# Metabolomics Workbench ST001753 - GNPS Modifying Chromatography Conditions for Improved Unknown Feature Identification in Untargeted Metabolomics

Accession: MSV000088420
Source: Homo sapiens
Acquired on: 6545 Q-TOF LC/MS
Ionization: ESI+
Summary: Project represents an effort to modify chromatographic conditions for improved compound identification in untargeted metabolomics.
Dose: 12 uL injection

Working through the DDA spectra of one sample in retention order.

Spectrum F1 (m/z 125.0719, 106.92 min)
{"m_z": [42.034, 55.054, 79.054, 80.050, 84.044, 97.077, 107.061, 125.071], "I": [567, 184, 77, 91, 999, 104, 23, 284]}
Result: Fragment formulas: 84.044 C4H6NO+, 80.050 C5H6N+, 55.054 C4H7+, 42.034 C2H4N+. The ion is C6H9N2O+.

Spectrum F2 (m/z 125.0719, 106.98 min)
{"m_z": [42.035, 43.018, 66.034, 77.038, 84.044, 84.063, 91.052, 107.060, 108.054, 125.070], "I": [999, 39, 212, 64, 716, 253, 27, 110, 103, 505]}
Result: Main product ions: 107.060 C6H7N2+, 84.044 C4H6NO+, 66.034 C4H4N+, 42.035 C2H4N+. The ion is C6H9N2O+.

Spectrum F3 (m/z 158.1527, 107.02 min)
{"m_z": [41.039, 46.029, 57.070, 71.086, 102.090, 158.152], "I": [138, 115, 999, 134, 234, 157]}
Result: Ion C9H20NO+, likely [M+H]+ of C9H19NO; structure open.

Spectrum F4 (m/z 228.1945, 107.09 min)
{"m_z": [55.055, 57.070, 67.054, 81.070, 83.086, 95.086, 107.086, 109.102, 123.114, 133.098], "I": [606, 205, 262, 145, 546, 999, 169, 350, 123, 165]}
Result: Assigned ions: 95.086 C7H11+, 55.055 C4H7+. The ion is C13H26NO2+.
Chance of each structure for C13H25NO2 [M+H]+: 13-aminotridec-8-enoic acid, NCCCCC=CCCCCCCC(=O)O 23%; 12-oxotridecanamide, CC(=O)CCCCCCCCCCC(N)=O 17%; none of these 60%

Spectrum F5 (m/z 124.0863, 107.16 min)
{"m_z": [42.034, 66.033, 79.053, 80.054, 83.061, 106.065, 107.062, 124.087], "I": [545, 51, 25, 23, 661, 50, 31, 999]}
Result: The ion is C6H10N3+.
